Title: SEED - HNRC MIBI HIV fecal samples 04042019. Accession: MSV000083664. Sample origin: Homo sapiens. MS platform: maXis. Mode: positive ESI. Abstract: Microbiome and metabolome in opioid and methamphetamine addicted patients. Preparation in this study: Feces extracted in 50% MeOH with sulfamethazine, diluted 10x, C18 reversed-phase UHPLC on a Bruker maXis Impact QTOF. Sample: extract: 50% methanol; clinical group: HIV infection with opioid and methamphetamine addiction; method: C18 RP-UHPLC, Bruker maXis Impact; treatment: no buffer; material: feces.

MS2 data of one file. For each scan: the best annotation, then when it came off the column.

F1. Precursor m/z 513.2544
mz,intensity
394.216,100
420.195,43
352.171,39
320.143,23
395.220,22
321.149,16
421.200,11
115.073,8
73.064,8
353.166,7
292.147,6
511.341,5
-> Ion C32H34FN2O3+, likely [M+H]+ of C32H33FN2O3; structure open. Likely class: Pyrroles. RT = 7.1 min.
Peaks:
m/z 73.064 C4H9O+
m/z 321.149 C21H21O3+ (C11H13FN2 lost)
m/z 352.171 C22H23FNO2+ (C10H11NO lost)
m/z 353.166 C21H22FN2O2+ (C11H12O lost)
Chance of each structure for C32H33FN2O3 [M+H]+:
COC(=O)CCCCn1c(-c2ccc(F)cc2)c(-c2ccccc2)c(C(=O)Nc2ccccc2)c1C(C)C (in silico) 0.22
not listed 0.78

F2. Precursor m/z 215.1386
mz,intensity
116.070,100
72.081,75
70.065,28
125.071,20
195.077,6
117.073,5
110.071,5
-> C10H18N2O3, seen as [M+H]+. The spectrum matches Valylproline, CC(C)C(N)C(=O)N1CCCC1C(=O)O (MSI level 2). RT = 0.4 min.
Peaks:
m/z 70.065 C4H8N+ pyrrolinium (proline/pyrrolidine immonium)
m/z 72.081 C4H10N+ valine immonium
m/z 116.070 C5H10NO2+ (*N1CCCC1C(=O)O)
m/z 125.071 C6H9N2O+ (C4H10O2 lost)

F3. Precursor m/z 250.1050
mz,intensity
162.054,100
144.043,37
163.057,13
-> Ion C11H17NNaO4+, likely [M+Na]+ of C11H17NO4; structure open. Another ion of the same compound would help confirm this. RT = 3.5 min.
Peaks:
m/z 144.043 C9H6NO+ (C2H11NaO3 lost)
m/z 162.054 C9H8NO2+ (C2H9NaO2 lost)

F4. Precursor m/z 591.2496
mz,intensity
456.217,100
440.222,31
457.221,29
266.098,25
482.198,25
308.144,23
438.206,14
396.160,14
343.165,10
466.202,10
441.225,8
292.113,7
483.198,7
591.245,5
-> Ion C33H36FN2O7+, likely [M+H]+ of C33H35FN2O7; structure open. RT = 4.9 min.
Peaks:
m/z 266.098 C17H13FNO+
m/z 292.113 C19H15FNO+
m/z 308.144 C20H19FNO+
m/z 396.160 C23H23FNO4+ (C10H13NO3 lost)
m/z 482.198 C27H29FNO6+ (C6H7NO lost)
m/z 591.245 precursor

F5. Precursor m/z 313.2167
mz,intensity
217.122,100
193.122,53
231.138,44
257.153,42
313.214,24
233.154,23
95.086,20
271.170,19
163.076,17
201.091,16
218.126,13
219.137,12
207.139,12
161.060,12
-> Ion formula C21H29O2+; adduct and structure open. RT = 6.4 min.
Peaks:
m/z 95.086 C7H11+
m/z 161.060 C10H9O2+ (C11H20 lost)
m/z 163.076 C10H11O2+ (C11H18 lost)
m/z 193.122 C12H17O2+ (C9H12 lost)
m/z 201.091 C13H13O2+ (C8H16 lost)
m/z 217.122 C14H17O2+ (C7H12 lost)
m/z 219.137 C14H19O2+ (C7H10 lost)
m/z 231.138 C15H19O2+ (C6H10 lost)
m/z 257.153 C17H21O2+ (C4H8 lost)
m/z 313.214 precursor
Chance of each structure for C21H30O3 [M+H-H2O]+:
11-Hydroxy-THC, CCCCCc1cc(O)c2c(c1)OC(C)(C)C1CCC(CO)=CC21 0.31
7-Hydroxycannabidiol, C=C(C)C1CCC(CO)=CC1c1c(O)cc(CCCCC)cc1O 0.14
Cannabielsoin, C=C(C)C1CCC(C)(O)C2Oc3cc(CCCCC)cc(O)c3C12 0.12
6beta-hydroxycannabidiol, C=C(C)C1CC(O)C(C)=CC1c1c(O)cc(CCCCC)cc1O 0.09
CCCCCc1cc(O)c2c(c1)OC(C)(CC(O)C=C(C)C)C=C2 0.06
not listed 0.28

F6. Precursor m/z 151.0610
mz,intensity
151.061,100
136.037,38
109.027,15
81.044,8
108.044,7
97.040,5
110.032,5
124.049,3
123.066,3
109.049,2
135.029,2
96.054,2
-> Ion C6H7N4O+, likely [M+H]+ of C6H6N4O; structure open. RT = 0.4 min.
Peaks:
m/z 81.044 C4H5N2+ (C2H2N2O lost)
m/z 97.040 C4H5N2O+ (C2H2N2 lost)
m/z 109.027 C4H3N3O+•
m/z 123.066 C5H7N4+ (CO lost)
m/z 135.029 C5H3N4O+ (CH4 lost)
m/z 136.037 C5H4N4O+•
m/z 151.061 precursor
Chance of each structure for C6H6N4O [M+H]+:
8-methoxy-7H-purine, COc1nc2ncncc2[nH]1 0.06
6-methoxy-9H-purine, COc1ncnc2[nH]cnc12 0.04
not listed 0.90

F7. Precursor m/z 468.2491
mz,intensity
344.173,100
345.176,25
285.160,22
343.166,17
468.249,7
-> Ion formula C26H34N3O5+; adduct and structure open. Possibly formed in the source. RT = 3.8 min.
Peaks:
m/z 285.160 C17H21N2O2+ (C9H13NO3 lost)
m/z 344.173 C19H24N2O4+•
m/z 468.249 precursor

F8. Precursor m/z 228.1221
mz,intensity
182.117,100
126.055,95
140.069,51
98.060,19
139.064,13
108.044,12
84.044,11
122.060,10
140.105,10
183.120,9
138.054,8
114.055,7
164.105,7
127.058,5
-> Ion C11H18NO4+, likely [M+H]+ of C11H17NO4; structure open. RT = 3.4 min.
Peaks:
m/z 84.044 C4H6NO+ (C7H12O3 lost)
m/z 98.060 C5H8NO+ (C6H10O3 lost)
m/z 108.044 C6H6NO+ (C5H12O3 lost)
m/z 114.055 C5H8NO2+ (C6H10O2 lost)
m/z 122.060 C7H8NO+ (C4H10O3 lost)
m/z 126.055 C6H8NO2+ (C5H10O2 lost)
m/z 138.054 C7H8NO2+ (C4H10O2 lost)
m/z 140.069 C7H10NO2+ (C4H8O2 lost)
m/z 182.117 C10H16NO2+ (CH2O2 lost)

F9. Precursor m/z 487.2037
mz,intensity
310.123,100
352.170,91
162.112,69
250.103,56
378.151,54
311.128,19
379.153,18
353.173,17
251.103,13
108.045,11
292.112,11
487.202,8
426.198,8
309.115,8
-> Ion C29H28FN2O4+, likely [M+H]+ of C29H27FN2O4; structure open. RT = 5.3 min.
Peaks:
m/z 108.045 C3H7FNO2+
m/z 162.112 C7H16NO3+
m/z 250.103 C17H13FN+
m/z 310.123 C19H17FNO2+ (C10H11NO2 lost)
m/z 352.170 C22H23FNO2+ (C7H5NO2 lost)
m/z 378.151 C26H19FN2+•
m/z 487.202 precursor
Chance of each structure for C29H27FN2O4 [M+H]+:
CC(C)c1c(C(=O)Nc2ccc(O)cc2)c(-c2ccccc2)c(-c2ccc(F)cc2)n1CCC(=O)O (in silico) 0.22
not listed 0.78
